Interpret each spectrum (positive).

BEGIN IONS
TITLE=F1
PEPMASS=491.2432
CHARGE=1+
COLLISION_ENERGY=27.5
491.2431 100 precursor
473.2321 86 C30H33O5+
165.0911 47 C10H13O2+
105.0703 45 C8H9+
445.2364 41
91.0549 35 C7H7+
119.0858 35 C9H11+
455.2212 34 C30H31O4+
157.1013 33 C12H13+
427.2278 31 C29H31O3+
93.0705 30 C7H9+
95.0860 27 C7H11+
95.0497 26 C6H7O+
143.0859 26 C11H11+
END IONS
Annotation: Composition C30H35O6+; not identified further. Estimated probability 0.99.

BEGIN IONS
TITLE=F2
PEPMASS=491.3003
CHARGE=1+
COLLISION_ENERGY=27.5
91.0548 100 C7H7+
79.0549 92 C6H7+
93.0704 79 C7H9+
105.0703 73 C8H9+
67.0551 67 C5H7+
81.0706 67 C6H9+
81.0342 55 C5H5O+
119.0858 49 C9H11+
351.2530 47 C21H35O4+
95.0497 43 C6H7O+
193.1222 39 C12H17O2+
95.0861 38 C7H11+
147.1169 37 C11H15+
55.0551 35 C4H7+
END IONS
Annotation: Composition C28H43O7+; not identified further. Estimated probability 0.93.

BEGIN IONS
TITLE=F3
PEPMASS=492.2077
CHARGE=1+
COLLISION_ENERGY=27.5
85.0290 100 C4H5O2+
71.0499 70 C4H7O+
107.0496 47 C7H7O+
149.0598 45 C9H9O2+
131.0493 41 C9H7O+
129.0548 40 C6H9O3+
147.0652 25 C6H11O4+
69.0556 18
83.0498 12 C5H7O+
111.0444 10 C6H7O2+
57.0344 9 C3H5O+
79.0550 9 C6H7+
75.0446 7 C3H7O2+
97.0288 6 C5H5O2+
END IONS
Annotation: C21H34NO12+; most likely C21H30O12 as [M+NH4]+. No structure assigned. Estimated probability 0.98.

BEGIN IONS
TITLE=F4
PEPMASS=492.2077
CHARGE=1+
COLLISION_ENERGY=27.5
85.0290 100 C4H5O2+
71.0499 70 C4H7O+
107.0496 47 C7H7O+
149.0598 45 C9H9O2+
131.0493 41 C9H7O+
129.0548 40 C6H9O3+
147.0652 25 C6H11O4+
69.0556 18
83.0498 12 C5H7O+
111.0444 10 C6H7O2+
57.0344 9 C3H5O+
79.0550 9 C6H7+
75.0446 7 C3H7O2+
97.0288 6 C5H5O2+
END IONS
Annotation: C21H34NO12+; most likely C21H30O12 as [M+NH4]+. No structure assigned. Estimated probability 0.98.

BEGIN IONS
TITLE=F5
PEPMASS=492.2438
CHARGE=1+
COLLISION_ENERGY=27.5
85.0290 100 C4H5O2+
71.0499 78 C4H7O+
129.0547 43 C6H9O3+
147.0651 22 C6H11O4+
57.0344 10 C3H5O+
83.0499 10 C5H7O+
111.0447 7 C6H7O2+
120.0809 7
167.1066 6 C10H15O2+
137.0593 5 C8H9O2+
165.0911 5 C10H13O2+
203.0701 5 C12H11O3+
127.0391 4 C6H7O3+
164.0921 4 C6H14NO4+
END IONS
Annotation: C22H38NO11+; most likely C22H34O11 as [M+NH4]+. No structure assigned. Likely class: Organooxygen compounds. Estimated probability 0.97.

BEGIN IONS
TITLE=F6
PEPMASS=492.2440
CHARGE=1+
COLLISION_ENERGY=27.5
151.1118 100 C10H15O+
127.0391 97 C6H7O3+
103.0394 77 C4H7O3+
85.0291 75 C4H5O2+
145.0495 49 C6H9O4+
81.0706 46 C6H9+
97.0289 45 C5H5O2+
109.0288 41 C6H5O2+
69.0343 40 C4H5O+
163.0603 40 C6H11O5+
99.0445 33 C5H7O2+
123.1169 32 C9H15+
109.0650 23 C7H9O+
71.0499 23 C4H7O+
END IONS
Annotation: C22H38NO11+; most likely C22H34O11 as [M+NH4]+. No structure assigned. Estimated probability 0.96.

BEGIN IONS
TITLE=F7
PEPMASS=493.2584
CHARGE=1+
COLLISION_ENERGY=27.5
457.2370 100 C30H33O4+
493.2581 95 precursor
475.2487 87 C30H35O5+
161.0962 56 C11H13O+
203.1063 47 C13H15O2+
93.0704 45 C7H9+
105.0702 39 C8H9+
439.2265 39 C30H31O3+
95.0860 32 C7H11+
91.0549 30 C7H7+
429.2419 30 C29H33O3+
121.0650 28 C8H9O+
133.1013 26 C10H13+
69.0947 25
END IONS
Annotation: Composition C30H37O6+; not identified further. Estimated probability 1.00.

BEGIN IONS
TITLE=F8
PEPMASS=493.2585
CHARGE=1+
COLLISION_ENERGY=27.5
457.2375 100 C30H33O4+
429.2423 77 C29H33O3+
475.2487 74 C30H35O5+
430.2458 49
493.2584 48 precursor
439.2273 42 C30H31O3+
69.0193 42
105.0703 40 C8H9+
93.0705 34 C7H9+
447.2536 32 C29H35O4+
131.0854 31 C10H11+
458.2397 31
91.0548 29 C7H7+
161.0962 28 C11H13O+
END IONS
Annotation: Composition C30H37O6+; not identified further. Estimated probability 1.00.

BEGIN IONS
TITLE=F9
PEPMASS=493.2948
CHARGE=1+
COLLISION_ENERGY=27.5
493.2962 100 precursor
433.2739 41 C29H37O3+
95.0861 26 C7H11+
119.0857 17 C9H11+
67.0551 17 C5H7+
93.0704 16 C7H9+
105.0702 15 C8H9+
143.0858 13 C11H11+
157.1013 13 C12H13+
159.1168 13 C12H15+
195.1169 12 C15H15+
107.0860 12 C8H11+
169.1014 12 C13H13+
81.0706 12 C6H9+
END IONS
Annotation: Ion formula probably C31H41O5+. Estimated probability 0.87.

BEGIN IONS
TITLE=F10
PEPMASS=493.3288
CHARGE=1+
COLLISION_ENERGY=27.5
493.3285 100 precursor
95.0863 2 C7H11+
93.0704 1 C7H9+
67.0551 1 C5H7+
81.0706 1 C6H9+
105.0700 1 C8H9+
107.0861 1 C8H11+
121.1010 1 C9H13+
133.1004 1
69.0708 1 C5H9+
91.0551 1 C7H7+
109.1015 1 C8H13+
119.0858 1 C9H11+
129.0698 1 C10H9+
END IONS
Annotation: C30H46NaO4+; most likely C30H46O4 as [M+Na]+. No structure assigned. Estimated probability 0.92.

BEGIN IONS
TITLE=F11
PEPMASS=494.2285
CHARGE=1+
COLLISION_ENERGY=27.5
120.0811 100 C8H10N+
159.0918 47 C10H11N2+
301.1547 17 C17H21N2O3+
262.1440 15 C15H20NO3+
283.1439 10 C17H19N2O2+
132.0810 10 C9H10N+
244.1333 10 C15H18NO2+
188.0707 9 C11H10NO2+
448.2239 9 C26H30N3O4+
146.0600 8 C9H8NO+
265.1340 7 C17H17N2O+
98.9758 6
69.0708 6 C5H9+
103.0547 6 C8H7+
END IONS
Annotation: C27H32N3O6+; most likely C27H31N3O6 as [M+H]+. No structure assigned. Likely class: Carboxylic acids and derivatives. Estimated probability 1.00.
Structure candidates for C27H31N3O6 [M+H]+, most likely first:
O=C(CCCCCC(=O)NC(Cc1c[nH]c2ccccc12)C(=O)O)NC(Cc1ccccc1)C(=O)O (in silico): 17%
O=C(O)CCCCCC(=O)NC(Cc1ccccc1)C(=O)NC(Cc1c[nH]c2ccccc12)C(=O)O (in silico): 6%
other: 77%

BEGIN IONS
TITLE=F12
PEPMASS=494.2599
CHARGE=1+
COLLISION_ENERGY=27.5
85.0291 100 C4H5O2+
71.0500 76 C4H7O+
129.0549 44 C6H9O3+
147.0655 18 C6H11O4+
83.0498 9 C5H7O+
57.0344 8 C3H5O+
95.0860 7 C7H11+
169.1223 6 C10H17O2+
164.0919 6 C6H14NO4+
137.0598 5 C8H9O2+
111.0446 5 C6H7O2+
81.0704 5 C6H9+
75.0447 4 C3H7O2+
93.0704 4
END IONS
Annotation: C22H40NO11+; most likely C22H36O11 as [M+NH4]+. No structure assigned. Estimated probability 0.98.
Structure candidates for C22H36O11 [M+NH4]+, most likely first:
CC(C)=CCCC(C)=CC(=O)OC1OC(COC2OC(C)C(O)C(O)C2O)C(O)C(O)C1O: 22%
other: 78%

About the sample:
Study organism: Schisandra chinensis
Mass spectrometer: Q Exactive
Project: Reference metabolome of Schisandra chinensis, several tissues, redundant spectra removed
